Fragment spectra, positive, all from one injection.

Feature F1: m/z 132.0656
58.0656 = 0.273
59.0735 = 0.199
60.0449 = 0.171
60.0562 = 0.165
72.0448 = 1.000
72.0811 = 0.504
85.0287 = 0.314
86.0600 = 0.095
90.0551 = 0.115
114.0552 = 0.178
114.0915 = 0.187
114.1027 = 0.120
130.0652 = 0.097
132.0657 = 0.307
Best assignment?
The ion is C5H10NO3+. Retention time: 0.3 min.
Fragment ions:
  m/z 132.0657 precursor
  m/z 114.0552 C5H8NO2+
  m/z 90.0551 C3H8NO2+
  m/z 86.0600 C4H8NO+
  m/z 85.0287 C4H5O2+
  m/z 72.0448 C3H6NO+
  m/z 60.0449 C2H6NO+
  m/z 58.0656 C3H8N+

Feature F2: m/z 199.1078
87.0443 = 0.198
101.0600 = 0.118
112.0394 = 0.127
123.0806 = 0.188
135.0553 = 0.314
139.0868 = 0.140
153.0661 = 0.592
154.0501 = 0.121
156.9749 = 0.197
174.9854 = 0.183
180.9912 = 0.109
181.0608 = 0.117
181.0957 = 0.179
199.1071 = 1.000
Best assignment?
The ion is C9H15N2O3+. Retention time: 0.3 min.
Fragment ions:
  m/z 199.1071 precursor
  m/z 154.0501 C7H8NO3+
  m/z 153.0661 C7H9N2O2+
  m/z 139.0868 C7H11N2O+
  m/z 135.0553 C7H7N2O+
  m/z 123.0806 C8H11O+
  m/z 112.0394 C5H6NO2+
  m/z 101.0600 C5H9O2+
  m/z 87.0443 C4H7O2+

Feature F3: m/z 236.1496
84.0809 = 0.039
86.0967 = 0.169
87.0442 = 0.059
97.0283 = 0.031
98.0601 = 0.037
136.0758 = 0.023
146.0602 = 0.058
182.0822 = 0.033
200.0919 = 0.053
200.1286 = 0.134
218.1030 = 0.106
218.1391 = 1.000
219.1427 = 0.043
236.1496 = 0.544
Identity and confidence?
C10H22NO5+; most likely C10H21NO5 as [M+H]+. No structure assigned. Likely class: Organooxygen compounds. Retention time: 0.4 min.
Fragment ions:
  m/z 236.1496 precursor
  m/z 218.1391 C10H20NO4+
  m/z 200.1286 C10H18NO3+
  m/z 87.0442 C4H7O2+
  m/z 86.0967 C5H12N+

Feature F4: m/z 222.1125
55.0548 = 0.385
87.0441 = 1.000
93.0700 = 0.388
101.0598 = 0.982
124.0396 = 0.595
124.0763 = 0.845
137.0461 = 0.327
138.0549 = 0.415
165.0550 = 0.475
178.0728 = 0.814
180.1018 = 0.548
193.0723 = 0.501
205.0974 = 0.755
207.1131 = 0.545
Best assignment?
The ion is C12H16NO3+. Retention time: 0.4 min.
Fragment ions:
  m/z 180.1018 C10H14NO2+
  m/z 165.0550 C9H9O3+
  m/z 138.0549 C7H8NO2+
  m/z 124.0763 C7H10NO+
  m/z 124.0396 C6H6NO2+
  m/z 101.0598 C5H9O2+
  m/z 93.0700 C7H9+
  m/z 87.0441 C4H7O2+
  m/z 55.0548 C4H7+

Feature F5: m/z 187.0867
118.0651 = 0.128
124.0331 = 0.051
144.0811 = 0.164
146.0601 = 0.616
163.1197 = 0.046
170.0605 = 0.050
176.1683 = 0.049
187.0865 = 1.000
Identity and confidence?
The ion is C11H11N2O+. Retention time: 1.0 min.
Fragment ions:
  m/z 187.0865 precursor
  m/z 170.0605 C11H8NO+
  m/z 146.0601 C9H8NO+
  m/z 144.0811 C10H10N+
  m/z 118.0651 C8H8N+

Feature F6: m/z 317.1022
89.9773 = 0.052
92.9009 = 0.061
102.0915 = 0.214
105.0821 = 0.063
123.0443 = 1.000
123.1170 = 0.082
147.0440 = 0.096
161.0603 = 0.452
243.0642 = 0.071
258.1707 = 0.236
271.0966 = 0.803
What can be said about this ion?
C17H17O6+; most likely C17H16O6 as [M+H]+. No structure assigned. Retention time: 2.2 min.
Fragment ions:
  m/z 271.0966 C16H15O4+
  m/z 161.0603 C10H9O2+
  m/z 147.0440 C9H7O2+
  m/z 123.0443 C7H7O2+

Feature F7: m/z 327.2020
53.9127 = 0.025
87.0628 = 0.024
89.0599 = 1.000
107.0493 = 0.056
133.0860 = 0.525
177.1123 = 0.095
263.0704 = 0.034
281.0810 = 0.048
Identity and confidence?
heptaethylene glycol, OCCOCCOCCOCCOCCOCCOCCO; C14H30O8, [M+H]+. No standard was run. Retention time: 2.2 min.
Possible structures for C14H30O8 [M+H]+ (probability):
  heptaethylene glycol, OCCOCCOCCOCCOCCOCCOCCO, p=0.96
  none of these, p=0.04
Fragment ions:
  m/z 177.1123 C8H17O4+ from *CCOCCOCCOCCO
  m/z 133.0860 C6H13O3+ from *CCOCCOCCO
  m/z 107.0493 C7H7O+
  m/z 89.0599 C4H9O2+ from *CCOCCO

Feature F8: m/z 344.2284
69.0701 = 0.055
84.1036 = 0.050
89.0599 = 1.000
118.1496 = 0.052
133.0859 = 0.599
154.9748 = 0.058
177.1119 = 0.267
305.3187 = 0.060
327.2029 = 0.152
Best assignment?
heptaethylene glycol, OCCOCCOCCOCCOCCOCCOCCO; C14H30O8, [M+NH4]+. No standard was run. Retention time: 2.2 min.
Possible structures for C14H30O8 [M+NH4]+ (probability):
  heptaethylene glycol, OCCOCCOCCOCCOCCOCCOCCO, p=0.94
  none of these, p=0.06
Fragment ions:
  m/z 177.1119 C8H17O4+ from *CCOCCOCCOCCO
  m/z 133.0859 C6H13O3+ from *CCOCCOCCO
  m/z 89.0599 C4H9O2+ from *CCOCCO
  m/z 69.0701 C5H9+

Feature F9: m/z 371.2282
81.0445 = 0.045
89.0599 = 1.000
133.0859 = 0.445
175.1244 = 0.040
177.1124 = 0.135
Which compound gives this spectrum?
Octaethylene glycol, OCCOCCOCCOCCOCCOCCOCCOCCO; C16H34O9, [M+H]+. No standard was run. Retention time: 2.5 min.
Possible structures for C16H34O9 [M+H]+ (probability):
  Octaethylene glycol, OCCOCCOCCOCCOCCOCCOCCOCCO, p=0.91
  none of these, p=0.09
Fragment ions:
  m/z 177.1124 C8H17O4+ from *CCOCCOCCOCCO
  m/z 133.0859 C6H13O3+ from *CCOCCOCCO
  m/z 89.0599 C4H9O2+ from *CCOCCO

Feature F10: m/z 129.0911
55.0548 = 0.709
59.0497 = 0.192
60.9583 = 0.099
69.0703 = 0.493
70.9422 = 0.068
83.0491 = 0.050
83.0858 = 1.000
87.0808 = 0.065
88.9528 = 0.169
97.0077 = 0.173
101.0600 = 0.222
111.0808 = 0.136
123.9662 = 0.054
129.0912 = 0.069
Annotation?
C7H13O2+; most likely C7H12O2 as [M+H]+. No structure assigned. Retention time: 2.6 min.
Fragment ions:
  m/z 129.0912 precursor
  m/z 111.0808 C7H11O+
  m/z 101.0600 C5H9O2+
  m/z 87.0808 C5H11O+
  m/z 83.0858 C6H11+
  m/z 83.0491 C5H7O+
  m/z 69.0703 C5H9+
  m/z 59.0497 C3H7O+
  m/z 55.0548 C4H7+

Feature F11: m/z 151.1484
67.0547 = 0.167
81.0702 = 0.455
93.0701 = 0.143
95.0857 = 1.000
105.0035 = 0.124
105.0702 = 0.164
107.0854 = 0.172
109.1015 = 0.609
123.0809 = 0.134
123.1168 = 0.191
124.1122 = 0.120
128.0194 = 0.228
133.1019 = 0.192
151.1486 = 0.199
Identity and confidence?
The ion is C11H19+. Retention time: 2.7 min.
Fragment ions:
  m/z 151.1486 precursor
  m/z 123.1168 C9H15+
  m/z 109.1015 C8H13+
  m/z 107.0854 C8H11+
  m/z 95.0857 C7H11+
  m/z 93.0701 C7H9+
  m/z 81.0702 C6H9+
  m/z 67.0547 C5H7+

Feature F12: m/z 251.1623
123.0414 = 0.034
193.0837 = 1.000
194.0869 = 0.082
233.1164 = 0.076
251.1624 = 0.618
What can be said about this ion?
The ion is C13H24NaO3+. Retention time: 2.8 min.
Fragment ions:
  m/z 251.1624 precursor
  m/z 193.0837 C9H14NaO3+

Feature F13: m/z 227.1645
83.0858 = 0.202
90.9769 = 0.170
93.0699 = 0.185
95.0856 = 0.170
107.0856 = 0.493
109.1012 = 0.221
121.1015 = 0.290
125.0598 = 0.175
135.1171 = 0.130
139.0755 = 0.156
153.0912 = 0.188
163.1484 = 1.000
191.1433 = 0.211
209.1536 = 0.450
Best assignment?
C13H23O3+; most likely C13H22O3 as [M+H]+. No structure assigned. Retention time: 2.8 min.
Fragment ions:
  m/z 209.1536 C13H21O2+
  m/z 191.1433 C13H19O+
  m/z 163.1484 C12H19+
  m/z 153.0912 C9H13O2+
  m/z 139.0755 C8H11O2+
  m/z 135.1171 C10H15+
  m/z 125.0598 C7H9O2+
  m/z 121.1015 C9H13+
  m/z 109.1012 C8H13+
  m/z 107.0856 C8H11+
  m/z 95.0856 C7H11+
  m/z 93.0699 C7H9+
  m/z 83.0858 C6H11+

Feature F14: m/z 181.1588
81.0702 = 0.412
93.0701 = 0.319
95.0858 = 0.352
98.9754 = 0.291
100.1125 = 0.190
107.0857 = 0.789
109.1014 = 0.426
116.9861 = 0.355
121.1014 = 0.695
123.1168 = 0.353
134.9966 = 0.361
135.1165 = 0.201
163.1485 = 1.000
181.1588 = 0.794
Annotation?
The ion is C12H21O+. Retention time: 2.9 min.
Fragment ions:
  m/z 181.1588 precursor
  m/z 163.1485 C12H19+
  m/z 135.1165 C10H15+
  m/z 123.1168 C9H15+
  m/z 121.1014 C9H13+
  m/z 109.1014 C8H13+
  m/z 107.0857 C8H11+
  m/z 95.0858 C7H11+
  m/z 93.0701 C7H9+
  m/z 81.0702 C6H9+

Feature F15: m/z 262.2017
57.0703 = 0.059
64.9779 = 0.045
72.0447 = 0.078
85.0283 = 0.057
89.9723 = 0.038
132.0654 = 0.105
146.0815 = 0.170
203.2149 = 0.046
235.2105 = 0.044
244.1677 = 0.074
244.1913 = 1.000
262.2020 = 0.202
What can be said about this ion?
C13H28NO4+; most likely C13H27NO4 as [M+H]+. No structure assigned. Retention time: 3.0 min.
Fragment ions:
  m/z 262.2020 precursor
  m/z 244.1913 C13H26NO3+
  m/z 146.0815 C6H12NO3+
  m/z 132.0654 C5H10NO3+
  m/z 85.0283 C4H5O2+
  m/z 72.0447 C3H6NO+
  m/z 57.0703 C4H9+

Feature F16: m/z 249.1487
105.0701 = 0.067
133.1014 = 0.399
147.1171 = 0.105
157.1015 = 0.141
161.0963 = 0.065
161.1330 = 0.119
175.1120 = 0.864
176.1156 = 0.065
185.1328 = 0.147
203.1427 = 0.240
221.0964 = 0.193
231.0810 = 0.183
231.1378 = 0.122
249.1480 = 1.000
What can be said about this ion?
C15H21O3+; most likely C15H20O3 as [M+H]+. No structure assigned. Likely class: Prenol lipids. Retention time: 3.3 min.
Possible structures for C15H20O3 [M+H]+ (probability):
  Terrecyclic Acid, C=C1C(=O)CC2C3CCC(C(=O)O)C12CC3(C)C, p=0.10
  CC1=C2CC3OC3(C)C2CC2C(C1)OC(=O)C2C, p=0.07
  none of these, p=0.83
Fragment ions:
  m/z 249.1480 precursor
  m/z 231.1378 C15H19O2+
  m/z 203.1427 C14H19O+
  m/z 185.1328 C14H17+
  m/z 175.1120 C12H15O+
  m/z 161.1330 C12H17+
  m/z 161.0963 C11H13O+
  m/z 157.1015 C12H13+
  m/z 147.1171 C11H15+
  m/z 133.1014 C10H13+
  m/z 105.0701 C8H9+

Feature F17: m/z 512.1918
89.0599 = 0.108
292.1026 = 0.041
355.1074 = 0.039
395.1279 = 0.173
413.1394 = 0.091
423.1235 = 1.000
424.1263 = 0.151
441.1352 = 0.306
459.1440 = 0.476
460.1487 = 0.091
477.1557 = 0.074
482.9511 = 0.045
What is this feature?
The ion is best explained as C27H30NO9+. Retention time: 3.6 min.
Fragment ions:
  m/z 477.1557 C27H25O8+
  m/z 459.1440 C27H23O7+
  m/z 441.1352 C27H21O6+
  m/z 423.1235 C27H19O5+
  m/z 413.1394 C26H21O5+
  m/z 395.1279 C26H19O4+
  m/z 292.1026 C11H18NO8+
  m/z 89.0599 C4H9O2+

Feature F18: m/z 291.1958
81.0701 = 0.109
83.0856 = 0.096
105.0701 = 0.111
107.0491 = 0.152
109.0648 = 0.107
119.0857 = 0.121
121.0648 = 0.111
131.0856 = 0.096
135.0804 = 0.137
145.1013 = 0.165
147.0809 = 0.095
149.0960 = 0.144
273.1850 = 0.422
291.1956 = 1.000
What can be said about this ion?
Level 3: related to the [M+H-H2O]+ ion of Prostaglandin A1, CCCCCC(O)C=CC1C=CC(=O)C1CCCCCCC(=O)O, with -C2H4 (-28.0313 Da). 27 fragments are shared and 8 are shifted. Ion formula C18H27O3+. Treat the relationship as a lead only. Retention time: 3.6 min.
Fragment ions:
  m/z 291.1956 precursor
  m/z 273.1850 C18H25O2+
  m/z 147.0809 C10H11O+
  m/z 145.1013 C11H13+
  m/z 135.0804 C9H11O+
  m/z 131.0856 C10H11+
  m/z 121.0648 C8H9O+
  m/z 119.0857 C9H11+
  m/z 109.0648 C7H9O+
  m/z 107.0491 C7H7O+
  m/z 105.0701 C8H9+
  m/z 83.0856 C6H11+
  m/z 81.0701 C6H9+

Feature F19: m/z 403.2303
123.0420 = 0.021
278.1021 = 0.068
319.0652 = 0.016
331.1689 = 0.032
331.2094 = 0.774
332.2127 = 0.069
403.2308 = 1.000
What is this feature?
C18H36NaO8+; most likely C18H36O8 as [M+Na]+. No structure assigned. Retention time: 3.9 min.
Possible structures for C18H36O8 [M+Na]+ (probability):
  CCC(C)COCCOCCOCCOCCOCCOCCC(=O)O, p=0.24
  CC(O)COC(C)COC(C)COC(C)COC(C)COCCC(=O)O, p=0.23
  CCCCCOCCOCCOCCOCCOCCOCCC(=O)O, p=0.04
  none of these, p=0.49
Fragment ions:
  m/z 403.2308 precursor
  m/z 331.2094 C15H32NaO6+

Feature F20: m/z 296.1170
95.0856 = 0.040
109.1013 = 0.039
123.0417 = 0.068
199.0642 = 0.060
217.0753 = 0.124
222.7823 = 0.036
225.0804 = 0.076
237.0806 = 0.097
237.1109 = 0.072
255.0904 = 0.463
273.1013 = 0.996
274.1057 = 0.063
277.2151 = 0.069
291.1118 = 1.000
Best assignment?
No confident match or formula. Retention time: 4.1 min.

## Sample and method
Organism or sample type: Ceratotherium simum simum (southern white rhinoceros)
Acquired on: Q Exactive
Run details: latitude and longitude as deposited: 32.88 N, 117.23 W; method: C18 reverse phase, positive ESI, Q Exactive; health: healthy; setting: zoo; sex: female; extract: methanol-water (1:1); material: feces
Study: SD Zoo - Rhino fecal samples 2019
Tags: Rhino, fecal
